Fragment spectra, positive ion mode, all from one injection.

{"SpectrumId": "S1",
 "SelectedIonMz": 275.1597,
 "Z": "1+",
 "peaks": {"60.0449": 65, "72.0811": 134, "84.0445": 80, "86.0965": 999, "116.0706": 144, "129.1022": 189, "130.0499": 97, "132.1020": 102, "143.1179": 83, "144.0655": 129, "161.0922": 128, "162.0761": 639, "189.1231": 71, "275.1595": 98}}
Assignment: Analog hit: Leu-Glu | CC(C)CC(N)C(=O)NC(CCC(=O)O)C(=O)O | [M+H]+ | delta +14.0157 | +CH2. That gives C12H22N2O5 ([M+H]+). The scaffold is a hypothesis. Eluted at 47 s.
Peak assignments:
275.1595: C12H23N2O5+ (precursor)
162.0761: C6H12NO4+
161.0922: C6H13N2O3+
144.0655: C6H10NO3+
143.1179: C7H15N2O+
132.1020: C6H14NO2+
130.0499: C5H8NO3+
129.1022: C6H13N2O+
116.0706: C5H10NO2+
86.0965: C5H12N+
84.0445: C4H6NO+
72.0811: C4H10N+
60.0449: C2H6NO+

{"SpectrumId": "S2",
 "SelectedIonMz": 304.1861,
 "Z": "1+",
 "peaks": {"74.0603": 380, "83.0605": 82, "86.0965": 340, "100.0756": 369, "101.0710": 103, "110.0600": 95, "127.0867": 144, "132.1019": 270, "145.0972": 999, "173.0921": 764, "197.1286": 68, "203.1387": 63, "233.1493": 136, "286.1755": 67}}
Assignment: Ion C13H26N3O5+, likely [M+H]+ of C13H25N3O5; structure open. Likely class: Polypeptides. Eluted at 61 s.
Structure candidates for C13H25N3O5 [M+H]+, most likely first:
Ala-Thr-Leu, CC(C)CC(NC(=O)C(NC(=O)C(C)N)C(C)O)C(=O)O (0.11)
Thr-Ala-Leu, CC(C)CC(NC(=O)C(C)NC(=O)C(N)C(C)O)C(=O)O (0.06)
Ala-Thr-Ile, CCC(C)C(NC(=O)C(NC(=O)C(C)N)C(C)O)C(=O)O (0.04)
other (0.79)
Peak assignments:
286.1755: C13H24N3O4+ loss of H2O
233.1493: C10H21N2O4+ loss of C3H5NO
203.1387: C9H19N2O3+
197.1286: C10H17N2O2+
173.0921: C7H13N2O3+
145.0972: C6H13N2O2+
132.1019: C6H14NO2+
127.0867: C6H11N2O+
110.0600: C6H8NO+
101.0710: C4H9N2O+
100.0756: C5H10NO+
86.0965: C5H12N+
83.0605: C4H7N2+
74.0603: C3H8NO+

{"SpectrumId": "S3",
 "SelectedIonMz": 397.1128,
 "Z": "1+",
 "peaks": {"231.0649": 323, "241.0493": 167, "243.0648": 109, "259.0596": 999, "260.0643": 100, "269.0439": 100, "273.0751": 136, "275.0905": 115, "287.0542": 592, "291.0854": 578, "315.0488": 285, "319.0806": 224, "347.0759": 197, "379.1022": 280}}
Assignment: Ion C18H21O10+, likely [M+H]+ of C18H20O10; structure open. Eluted at 111 s.
Peak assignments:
379.1022: C18H19O9+ loss of H2O
347.0759: C17H15O8+ loss of CH6O2
319.0806: C16H15O7+ loss of C2H6O3
315.0488: C16H11O7+ loss of C2H10O3
291.0854: C15H15O6+
287.0542: C15H11O6+
275.0905: C15H15O5+
273.0751: C15H13O5+
269.0439: C15H9O5+
259.0596: C14H11O5+
243.0648: C14H11O4+
231.0649: C13H11O4+

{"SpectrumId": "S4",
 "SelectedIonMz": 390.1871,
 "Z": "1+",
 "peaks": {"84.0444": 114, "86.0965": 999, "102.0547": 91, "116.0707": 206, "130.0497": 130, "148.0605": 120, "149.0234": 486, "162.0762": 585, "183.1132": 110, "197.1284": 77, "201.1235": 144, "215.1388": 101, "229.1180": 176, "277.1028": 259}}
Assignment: Ion C16H28N3O8+, likely [M+H]+ of C16H27N3O8; structure open. Eluted at 79 s.
Peak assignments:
277.1028: C10H17N2O7+
229.1180: C10H17N2O4+
215.1388: C10H19N2O3+
201.1235: C9H17N2O3+
197.1284: C10H17N2O2+
183.1132: C9H15N2O2+
162.0762: C6H12NO4+
149.0234: C8H5O3+
148.0605: C5H10NO4+
130.0497: C5H8NO3+
116.0707: C5H10NO2+
102.0547: C4H8NO2+
86.0965: C5H12N+
84.0444: C4H6NO+

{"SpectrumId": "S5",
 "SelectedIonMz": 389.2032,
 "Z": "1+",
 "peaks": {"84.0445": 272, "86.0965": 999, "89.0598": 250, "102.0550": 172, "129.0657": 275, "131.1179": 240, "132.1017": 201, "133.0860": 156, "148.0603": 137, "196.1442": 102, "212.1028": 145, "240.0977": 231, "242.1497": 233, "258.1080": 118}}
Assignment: Ion C16H29N4O7+, likely [M+H]+ of C16H28N4O7; structure open. Eluted at 55 s.
Peak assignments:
258.1080: C10H16N3O5+
242.1497: C11H20N3O3+
240.0977: C10H14N3O4+
212.1028: C9H14N3O3+
196.1442: C10H18N3O+
148.0603: C5H10NO4+
133.0860: C6H13O3+
132.1017: C6H14NO2+
131.1179: C6H15N2O+
129.0657: C5H9N2O2+
102.0550: C4H8NO2+
89.0598: C4H9O2+
86.0965: C5H12N+
84.0445: C4H6NO+

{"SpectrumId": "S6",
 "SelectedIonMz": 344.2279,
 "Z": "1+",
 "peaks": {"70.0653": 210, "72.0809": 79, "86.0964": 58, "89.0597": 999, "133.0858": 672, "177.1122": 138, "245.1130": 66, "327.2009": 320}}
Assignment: The ion is C14H34NO8+. Eluted at 66 s.
Peak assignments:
327.2009: C14H31O8+ loss of NH3
177.1122: C8H17O4+
133.0858: C6H13O3+
89.0597: C4H9O2+

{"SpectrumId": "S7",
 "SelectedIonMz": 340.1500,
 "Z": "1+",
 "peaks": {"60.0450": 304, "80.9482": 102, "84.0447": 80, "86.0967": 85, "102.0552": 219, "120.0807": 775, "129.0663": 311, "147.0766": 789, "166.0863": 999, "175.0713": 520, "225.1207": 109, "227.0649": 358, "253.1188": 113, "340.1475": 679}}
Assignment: Unknown. Eluted at 58 s.

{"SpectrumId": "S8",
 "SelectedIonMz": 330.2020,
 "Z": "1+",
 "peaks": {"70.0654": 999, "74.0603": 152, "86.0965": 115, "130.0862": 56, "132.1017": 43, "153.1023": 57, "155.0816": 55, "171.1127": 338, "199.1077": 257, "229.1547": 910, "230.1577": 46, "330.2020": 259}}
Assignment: Level 3: related to the [M+H]+ ion of H-thr-pro-oh, CC(O)C(N)C(=O)N1CCCC1C(=O)O, with +C6H11NO (+113.0841 Da). That gives C15H27N3O5 ([M+H]+). The formula is firmer than the structure. Eluted at 82 s.
Peak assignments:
330.2020: C15H28N3O5+ (precursor)
229.1547: C11H21N2O3+
199.1077: C9H15N2O3+
171.1127: C8H15N2O2+
155.0816: C7H11N2O2+
153.1023: C8H13N2O+
130.0862: C6H12NO2+
86.0965: C5H12N+
74.0603: C3H8NO+
70.0654: C4H8N+

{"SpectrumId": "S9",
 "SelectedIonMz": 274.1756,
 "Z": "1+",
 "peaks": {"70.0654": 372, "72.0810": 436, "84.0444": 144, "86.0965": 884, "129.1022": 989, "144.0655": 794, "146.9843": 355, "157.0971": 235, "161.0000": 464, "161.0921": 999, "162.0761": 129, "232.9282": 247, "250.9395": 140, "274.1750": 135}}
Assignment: Ion C12H24N3O4+, likely [M+H]+ of C12H23N3O4; structure open. Eluted at 49 s.
Structure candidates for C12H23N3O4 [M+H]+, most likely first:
Ile-Ala-Ala, CCC(C)C(N)C(=O)NC(C)C(=O)NC(C)C(=O)O (0.06)
Ala-Ala-Ile, CCC(C)C(NC(=O)C(C)NC(=O)C(C)N)C(=O)O (0.04)
other (0.90)
Peak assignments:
274.1750: C12H24N3O4+ (precursor)
162.0761: C6H12NO4+
161.0921: C6H13N2O3+
157.0971: C7H13N2O2+
144.0655: C6H10NO3+
129.1022: C6H13N2O+
86.0965: C5H12N+
84.0444: C4H6NO+
72.0810: C4H10N+
70.0654: C4H8N+

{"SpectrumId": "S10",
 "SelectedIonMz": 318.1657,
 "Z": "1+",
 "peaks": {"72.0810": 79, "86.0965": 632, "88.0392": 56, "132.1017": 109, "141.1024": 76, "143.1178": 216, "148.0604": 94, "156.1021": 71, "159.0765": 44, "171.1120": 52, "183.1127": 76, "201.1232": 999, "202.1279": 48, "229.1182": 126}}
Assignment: Ion C13H24N3O6+, likely [M+H]+ of C13H23N3O6; structure open. Eluted at 68 s.
Structure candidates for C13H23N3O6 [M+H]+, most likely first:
Asp-Ile-Ala, CCC(C)C(NC(=O)C(N)CC(=O)O)C(=O)NC(C)C(=O)O (0.12)
Asp-Leu-Ala, CC(C)CC(NC(=O)C(N)CC(=O)O)C(=O)NC(C)C(=O)O (0.11)
other (0.77)
Peak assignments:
229.1182: C10H17N2O4+ loss of C3H7NO2
201.1232: C9H17N2O3+
183.1127: C9H15N2O2+
171.1120: C8H15N2O2+
159.0765: C6H11N2O3+
156.1021: C8H14NO2+
148.0604: C5H10NO4+
143.1178: C7H15N2O+
141.1024: C7H13N2O+
132.1017: C6H14NO2+
88.0392: C3H6NO2+
86.0965: C5H12N+
72.0810: C4H10N+

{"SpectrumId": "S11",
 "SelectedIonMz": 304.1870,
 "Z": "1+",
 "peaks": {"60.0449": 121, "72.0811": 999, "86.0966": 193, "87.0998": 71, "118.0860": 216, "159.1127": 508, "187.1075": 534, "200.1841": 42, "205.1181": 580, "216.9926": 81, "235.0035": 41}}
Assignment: Ion C13H26N3O5+, likely [M+H]+ of C13H25N3O5; structure open. Eluted at 72 s.
Structure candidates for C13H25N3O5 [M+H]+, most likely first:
Val-Ser-Val, CC(C)C(N)C(=O)NC(CO)C(=O)NC(C(=O)O)C(C)C (0.23)
other (0.77)
Peak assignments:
205.1181: C8H17N2O4+ loss of C5H9NO
187.1075: C8H15N2O3+
159.1127: C7H15N2O2+
118.0860: C5H12NO2+
86.0966: C5H12N+
72.0811: C4H10N+
60.0449: C2H6NO+

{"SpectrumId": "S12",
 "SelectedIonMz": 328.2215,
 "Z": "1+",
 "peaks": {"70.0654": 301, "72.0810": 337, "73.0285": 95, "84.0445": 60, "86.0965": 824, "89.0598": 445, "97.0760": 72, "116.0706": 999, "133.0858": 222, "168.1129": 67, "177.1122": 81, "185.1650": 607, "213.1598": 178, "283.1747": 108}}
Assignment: Ion formula probably C16H30N3O4+. Eluted at 94 s.
Structure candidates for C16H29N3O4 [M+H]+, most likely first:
Leu-Val-Pro, CC(C)CC(N)C(=O)NC(C(=O)N1CCCC1C(=O)O)C(C)C (0.06)
Ile-Val-Pro, CCC(C)C(N)C(=O)NC(C(=O)N1CCCC1C(=O)O)C(C)C (0.05)
other (0.89)
Peak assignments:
213.1598: C11H21N2O2+
185.1650: C10H21N2O+
168.1129: C8H14N3O+
116.0706: C5H10NO2+
97.0760: C5H9N2+
86.0965: C5H12N+
84.0445: C4H6NO+
73.0285: C3H5O2+
72.0810: C4H10N+
70.0654: C4H8N+

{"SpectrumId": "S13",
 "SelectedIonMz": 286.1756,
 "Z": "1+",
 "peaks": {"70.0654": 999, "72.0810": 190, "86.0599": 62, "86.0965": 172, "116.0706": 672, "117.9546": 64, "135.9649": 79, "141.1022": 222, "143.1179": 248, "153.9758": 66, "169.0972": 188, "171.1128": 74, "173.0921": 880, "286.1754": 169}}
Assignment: Level 3: related to the [M+H]+ ion of H-Gly-Gly-Pro-OH, NCC(=O)NCC(=O)N1CCCC1C(=O)O, with +C4H8 (+56.0626 Da). Ion C13H24N3O4+, neutral C13H23N3O4. The formula is firmer than the structure. Eluted at 36 s.
Peak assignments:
286.1754: C13H24N3O4+ (precursor)
173.0921: C7H13N2O3+
171.1128: C8H15N2O2+
143.1179: C7H15N2O+
116.0706: C5H10NO2+
70.0654: C4H8N+

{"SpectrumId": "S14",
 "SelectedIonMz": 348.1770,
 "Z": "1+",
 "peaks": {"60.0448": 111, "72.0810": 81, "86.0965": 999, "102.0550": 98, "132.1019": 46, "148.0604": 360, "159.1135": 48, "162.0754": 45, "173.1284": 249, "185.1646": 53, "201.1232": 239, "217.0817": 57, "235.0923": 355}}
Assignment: Ion C14H26N3O7+, likely [M+H]+ of C14H25N3O7; structure open. Eluted at 46 s.
Structure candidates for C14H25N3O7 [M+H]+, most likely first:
Ile-Ser-Glu, CCC(C)C(N)C(=O)NC(CO)C(=O)NC(CCC(=O)O)C(=O)O (0.10)
Leu-Ser-Glu, CC(C)CC(N)C(=O)NC(CO)C(=O)NC(CCC(=O)O)C(=O)O (0.06)
other (0.84)
Peak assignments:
235.0923: C8H15N2O6+
217.0817: C8H13N2O5+
201.1232: C9H17N2O3+
185.1646: C10H21N2O+
173.1284: C8H17N2O2+
162.0754: C6H12NO4+
159.1135: C7H15N2O2+
148.0604: C5H10NO4+
132.1019: C6H14NO2+
102.0550: C4H8NO2+
86.0965: C5H12N+
72.0810: C4H10N+
60.0448: C2H6NO+

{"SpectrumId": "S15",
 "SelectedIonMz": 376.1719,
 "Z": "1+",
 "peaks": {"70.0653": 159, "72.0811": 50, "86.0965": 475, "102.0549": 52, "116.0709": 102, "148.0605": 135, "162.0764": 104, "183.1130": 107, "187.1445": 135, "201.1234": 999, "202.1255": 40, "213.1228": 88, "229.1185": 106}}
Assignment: Ion C15H26N3O8+, likely [M+H]+ of C15H25N3O8; structure open. Eluted at 74 s.
Structure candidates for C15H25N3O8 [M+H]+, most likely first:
Asp-Ile-Glu, CCC(C)C(NC(=O)C(N)CC(=O)O)C(=O)NC(CCC(=O)O)C(=O)O (0.07)
Asp-Leu-Glu, CC(C)CC(NC(=O)C(N)CC(=O)O)C(=O)NC(CCC(=O)O)C(=O)O (0.05)
other (0.88)
Peak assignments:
229.1185: C10H17N2O4+
213.1228: C10H17N2O3+
201.1234: C9H17N2O3+
187.1445: C9H19N2O2+
183.1130: C9H15N2O2+
162.0764: C6H12NO4+
148.0605: C5H10NO4+
116.0709: C5H10NO2+
102.0549: C4H8NO2+
86.0965: C5H12N+
72.0811: C4H10N+
70.0653: C4H8N+

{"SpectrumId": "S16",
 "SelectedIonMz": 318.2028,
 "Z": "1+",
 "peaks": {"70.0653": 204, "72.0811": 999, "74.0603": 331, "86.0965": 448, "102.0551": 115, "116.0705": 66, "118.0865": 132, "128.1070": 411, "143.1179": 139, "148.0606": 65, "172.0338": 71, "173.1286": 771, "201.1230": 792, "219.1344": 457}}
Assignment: Ion C14H28N3O5+, likely [M+H]+ of C14H27N3O5; structure open. Eluted at 78 s.
Structure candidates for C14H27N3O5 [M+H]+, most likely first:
Val-Thr-Val, CC(C)C(N)C(=O)NC(C(=O)NC(C(=O)O)C(C)C)C(C)O (0.49)
other (0.51)
Peak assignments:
219.1344: C9H19N2O4+ loss of C5H9NO
201.1230: C9H17N2O3+
173.1286: C8H17N2O2+
148.0606: C5H10NO4+
143.1179: C7H15N2O+
128.1070: C7H14NO+
118.0865: C5H12NO2+
116.0705: C5H10NO2+
102.0551: C4H8NO2+
86.0965: C5H12N+
74.0603: C3H8NO+
72.0811: C4H10N+
70.0653: C4H8N+

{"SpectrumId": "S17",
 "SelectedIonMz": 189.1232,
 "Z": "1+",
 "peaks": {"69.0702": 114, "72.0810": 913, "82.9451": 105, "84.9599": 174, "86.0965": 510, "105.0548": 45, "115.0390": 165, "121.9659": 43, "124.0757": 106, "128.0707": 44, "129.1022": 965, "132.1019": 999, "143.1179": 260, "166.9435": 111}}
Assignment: The ion is C8H17N2O3+. Eluted at 43 s.
Peak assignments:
143.1179: C7H15N2O+ loss of CH2O2
132.1019: C6H14NO2+ loss of C2H3NO
129.1022: C6H13N2O+ loss of C2H4O2
128.0707: C6H10NO2+ loss of C2H7NO
124.0757: C7H10NO+ loss of CH7NO2
115.0390: C5H7O3+ loss of C3H10N2
105.0548: C4H9O3+ loss of C4H8N2
86.0965: C5H12N+
72.0810: C4H10N+
69.0702: C5H9+

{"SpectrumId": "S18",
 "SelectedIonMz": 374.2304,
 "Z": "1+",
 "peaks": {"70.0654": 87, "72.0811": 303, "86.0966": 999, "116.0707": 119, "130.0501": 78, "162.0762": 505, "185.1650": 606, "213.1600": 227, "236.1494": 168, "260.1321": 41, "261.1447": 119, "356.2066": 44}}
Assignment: Ion C17H32N3O6+, likely [M+H]+ of C17H31N3O6; structure open. Eluted at 95 s.
Peak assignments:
261.1447: C11H21N2O5+
236.1494: C10H22NO5+
213.1600: C11H21N2O2+
185.1650: C10H21N2O+
162.0762: C6H12NO4+
130.0501: C5H8NO3+
116.0707: C5H10NO2+
86.0966: C5H12N+
72.0811: C4H10N+
70.0654: C4H8N+

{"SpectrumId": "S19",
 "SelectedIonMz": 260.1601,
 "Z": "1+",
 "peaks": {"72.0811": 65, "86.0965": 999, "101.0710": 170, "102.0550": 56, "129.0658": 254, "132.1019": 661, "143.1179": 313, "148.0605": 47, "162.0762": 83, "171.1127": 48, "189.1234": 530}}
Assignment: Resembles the [M+H]+ spectrum of Gly-Ile (CCC(C)C(NC(=O)CN)C(=O)O, m/z 189.1234); the precursor differs by +C3H5NO. That gives C11H21N3O4 ([M+H]+). The scaffold is a hypothesis. Eluted at 55 s.
Peak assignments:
189.1234: C8H17N2O3+ loss of C3H5NO
171.1127: C8H15N2O2+ loss of C3H7NO2
143.1179: C7H15N2O+
132.1019: C6H14NO2+
102.0550: C4H8NO2+
86.0965: C5H12N+
72.0811: C4H10N+

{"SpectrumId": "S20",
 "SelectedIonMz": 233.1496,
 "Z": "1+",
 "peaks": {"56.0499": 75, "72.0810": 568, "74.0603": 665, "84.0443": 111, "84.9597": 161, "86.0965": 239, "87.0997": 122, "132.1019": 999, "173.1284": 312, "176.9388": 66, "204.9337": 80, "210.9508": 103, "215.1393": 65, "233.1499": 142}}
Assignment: Ion C10H21N2O4+, likely [M+H]+ of C10H20N2O4; structure open. Eluted at 56 s.
Structure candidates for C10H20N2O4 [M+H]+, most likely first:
COC(=O)C(NC(=O)C(N)C(C)O)C(C)C (in silico) (0.23)
other (0.77)
Peak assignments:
233.1499: C10H21N2O4+ (precursor)
215.1393: C10H19N2O3+ loss of H2O
173.1284: C8H17N2O2+ loss of C2H4O2
132.1019: C6H14NO2+
86.0965: C5H12N+
84.0443: C4H6NO+
74.0603: C3H8NO+
72.0810: C4H10N+
56.0499: C3H6N+

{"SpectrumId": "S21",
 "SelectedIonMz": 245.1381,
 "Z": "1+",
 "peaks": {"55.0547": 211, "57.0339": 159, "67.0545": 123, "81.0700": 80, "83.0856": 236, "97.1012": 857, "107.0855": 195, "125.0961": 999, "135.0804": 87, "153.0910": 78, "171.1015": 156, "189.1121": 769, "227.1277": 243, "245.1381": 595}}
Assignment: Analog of Diethyl 2-methyl-3-oxosuccinate (CCOC(=O)C(=O)C(C)C(=O)OCC); mass difference +42.0470, +C3H6. Likely C12H20O5, observed as [M+H]+. The formula is firmer than the structure. Eluted at 130 s.
Peak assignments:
245.1381: C12H21O5+ (precursor)
189.1121: C9H17O4+ loss of C3H4O
171.1015: C9H15O3+ loss of C3H6O2
153.0910: C9H13O2+ loss of C3H8O3
135.0804: C9H11O+
125.0961: C8H13O+
107.0855: C8H11+
97.1012: C7H13+
83.0856: C6H11+
81.0700: C6H9+
67.0545: C5H7+
57.0339: C3H5O+
55.0547: C4H7+

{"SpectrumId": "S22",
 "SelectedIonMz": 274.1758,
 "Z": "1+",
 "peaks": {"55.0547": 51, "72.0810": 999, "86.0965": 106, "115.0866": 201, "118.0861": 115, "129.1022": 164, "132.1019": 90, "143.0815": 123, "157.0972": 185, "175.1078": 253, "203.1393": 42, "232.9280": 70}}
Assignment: Ion C12H24N3O4+, likely [M+H]+ of C12H23N3O4; structure open. Eluted at 60 s.
Structure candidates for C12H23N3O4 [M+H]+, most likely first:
Val-Gly-Val, CC(C)C(N)C(=O)NCC(=O)NC(C(=O)O)C(C)C (0.39)
Gly-Val-Val, CC(C)C(NC(=O)C(NC(=O)CN)C(C)C)C(=O)O (0.04)
other (0.57)
Peak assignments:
203.1393: C9H19N2O3+ loss of C3H5NO
175.1078: C7H15N2O3+ loss of C5H9NO
157.0972: C7H13N2O2+
143.0815: C6H11N2O2+
132.1019: C6H14NO2+
129.1022: C6H13N2O+
118.0861: C5H12NO2+
115.0866: C5H11N2O+
86.0965: C5H12N+
72.0810: C4H10N+
55.0547: C4H7+

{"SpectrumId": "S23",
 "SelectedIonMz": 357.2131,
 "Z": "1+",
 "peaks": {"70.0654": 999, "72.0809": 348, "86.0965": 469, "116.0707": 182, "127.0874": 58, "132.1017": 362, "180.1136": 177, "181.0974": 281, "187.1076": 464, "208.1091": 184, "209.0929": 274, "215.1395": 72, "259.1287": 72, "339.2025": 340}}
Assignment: Ion C16H29N4O5+, likely [M+H]+ of C16H28N4O5; structure open. Eluted at 64 s.
Peak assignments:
339.2025: C16H27N4O4+ loss of H2O
259.1287: C11H19N2O5+ loss of C5H10N2
215.1395: C10H19N2O3+
209.0929: C10H13N2O3+
187.1076: C8H15N2O3+
181.0974: C9H13N2O2+
180.1136: C9H14N3O+
132.1017: C6H14NO2+
127.0874: C6H11N2O+
116.0707: C5H10NO2+
86.0965: C5H12N+
72.0809: C4H10N+
70.0654: C4H8N+

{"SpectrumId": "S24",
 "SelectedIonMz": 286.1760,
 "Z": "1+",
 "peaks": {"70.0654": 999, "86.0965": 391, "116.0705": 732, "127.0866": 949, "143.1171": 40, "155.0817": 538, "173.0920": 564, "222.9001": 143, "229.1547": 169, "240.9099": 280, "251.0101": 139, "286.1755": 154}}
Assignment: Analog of diprotin A (CCC(C)C(N)C(=O)N1CCCC1C(=O)NC(C(=O)O)C(C)CC); mass difference -56.0626, -C4H8. So [M+H]+ of C13H23N3O4. Treat the relationship as a lead only. Eluted at 71 s.
Peak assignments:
286.1755: C13H24N3O4+ (precursor)
229.1547: C11H21N2O3+ loss of C2H3NO
173.0920: C7H13N2O3+
155.0817: C7H11N2O2+
127.0866: C6H11N2O+
116.0705: C5H10NO2+
86.0965: C5H12N+
70.0654: C4H8N+

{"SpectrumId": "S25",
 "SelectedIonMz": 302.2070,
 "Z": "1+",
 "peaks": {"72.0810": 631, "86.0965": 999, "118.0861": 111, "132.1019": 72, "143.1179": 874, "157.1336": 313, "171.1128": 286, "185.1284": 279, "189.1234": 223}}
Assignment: Ion C14H28N3O4+, likely [M+H]+ of C14H27N3O4; structure open. Eluted at 99 s.
Structure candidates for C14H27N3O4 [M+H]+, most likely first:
Ala-Val-Ile, CCC(C)C(NC(=O)C(NC(=O)C(C)N)C(C)C)C(=O)O (0.17)
Ala-Val-Leu, CC(C)CC(NC(=O)C(NC(=O)C(C)N)C(C)C)C(=O)O (0.12)
other (0.71)
Peak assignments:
189.1234: C8H17N2O3+
185.1284: C9H17N2O2+
171.1128: C8H15N2O2+
157.1336: C8H17N2O+
143.1179: C7H15N2O+
132.1019: C6H14NO2+
118.0861: C5H12NO2+
86.0965: C5H12N+
72.0810: C4H10N+

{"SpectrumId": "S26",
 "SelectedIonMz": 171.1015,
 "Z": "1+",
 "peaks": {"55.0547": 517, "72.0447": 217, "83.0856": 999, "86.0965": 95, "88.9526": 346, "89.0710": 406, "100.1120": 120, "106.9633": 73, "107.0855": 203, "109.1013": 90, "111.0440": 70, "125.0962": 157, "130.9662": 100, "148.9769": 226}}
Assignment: The ion is C9H15O3+. Eluted at 117 s.
Peak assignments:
125.0962: C8H13O+ loss of CH2O2
111.0440: C6H7O2+ loss of C3H8O
109.1013: C8H13+ loss of CH2O3
107.0855: C8H11+ loss of CH2O2 + H2O
83.0856: C6H11+ loss of C3H4O3
55.0547: C4H7+

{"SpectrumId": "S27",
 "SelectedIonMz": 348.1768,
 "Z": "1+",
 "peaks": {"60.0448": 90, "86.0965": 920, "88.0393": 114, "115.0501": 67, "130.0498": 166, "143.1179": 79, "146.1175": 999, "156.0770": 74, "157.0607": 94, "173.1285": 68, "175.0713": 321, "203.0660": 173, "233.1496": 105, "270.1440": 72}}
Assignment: Ion C14H26N3O7+, likely [M+H]+ of C14H25N3O7; structure open. Eluted at 101 s.
Peak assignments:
270.1440: C12H20N3O4+ loss of C2H6O3
233.1496: C10H21N2O4+
203.0660: C7H11N2O5+
175.0713: C6H11N2O4+
173.1285: C8H17N2O2+
157.0607: C6H9N2O3+
156.0770: C6H10N3O2+
146.1175: C7H16NO2+
143.1179: C7H15N2O+
130.0498: C5H8NO3+
115.0501: C4H7N2O2+
88.0393: C3H6NO2+
86.0965: C5H12N+
60.0448: C2H6NO+

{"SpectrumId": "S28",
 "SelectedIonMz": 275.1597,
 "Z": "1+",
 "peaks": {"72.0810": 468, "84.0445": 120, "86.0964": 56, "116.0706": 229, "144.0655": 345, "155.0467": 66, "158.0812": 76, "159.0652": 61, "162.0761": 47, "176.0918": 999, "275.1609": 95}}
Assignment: Ion C12H23N2O5+, likely [M+H]+ of C12H22N2O5; structure open. Eluted at 86 s.
Peak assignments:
275.1609: C12H23N2O5+ (precursor)
176.0918: C7H14NO4+ loss of C5H9NO
162.0761: C6H12NO4+
159.0652: C7H11O4+
158.0812: C7H12NO3+
144.0655: C6H10NO3+
116.0706: C5H10NO2+
86.0964: C5H12N+
84.0445: C4H6NO+
72.0810: C4H10N+

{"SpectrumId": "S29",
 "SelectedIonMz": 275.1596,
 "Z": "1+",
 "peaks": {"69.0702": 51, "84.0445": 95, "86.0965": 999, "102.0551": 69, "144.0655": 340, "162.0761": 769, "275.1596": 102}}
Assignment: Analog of Leu-Glu (CC(C)CC(N)C(=O)NC(CCC(=O)O)C(=O)O); mass difference +14.0157, +CH2. That gives C12H22N2O5 ([M+H]+). Probably one more CH2 (methylated form or homolog); the site is not known. The link is tentative. Eluted at 75 s.
Peak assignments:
275.1596: C12H23N2O5+ (precursor)
162.0761: C6H12NO4+
144.0655: C6H10NO3+
102.0551: C4H8NO2+
86.0965: C5H12N+
84.0445: C4H6NO+
69.0702: C5H9+

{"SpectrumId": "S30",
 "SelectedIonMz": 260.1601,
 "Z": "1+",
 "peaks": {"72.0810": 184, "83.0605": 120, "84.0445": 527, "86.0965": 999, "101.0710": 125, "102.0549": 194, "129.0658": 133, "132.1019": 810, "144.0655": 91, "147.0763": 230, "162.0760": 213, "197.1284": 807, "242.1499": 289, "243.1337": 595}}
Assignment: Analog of gamma-Glutamylleucine (CC(C)CC(NC(=O)CCC(N)C(=O)O)C(=O)O); mass difference -0.9840, +HN -O. Likely C11H21N3O4, observed as [M+H]+. Treat the relationship as a lead only. Eluted at 39 s.
Peak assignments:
243.1337: C11H19N2O4+ loss of NH3
242.1499: C11H20N3O3+ loss of H2O
197.1284: C10H17N2O2+ loss of CH5NO2
132.1019: C6H14NO2+
129.0658: C5H9N2O2+
102.0549: C4H8NO2+
101.0710: C4H9N2O+
86.0965: C5H12N+
84.0445: C4H6NO+
83.0605: C4H7N2+

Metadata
Source given for the study: environmental samples
Mass spectrometer: Q Exactive
Preparation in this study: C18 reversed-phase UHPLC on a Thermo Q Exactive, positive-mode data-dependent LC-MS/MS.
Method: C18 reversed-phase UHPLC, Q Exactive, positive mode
Data set: EMP 500 Metabolomics
Tags: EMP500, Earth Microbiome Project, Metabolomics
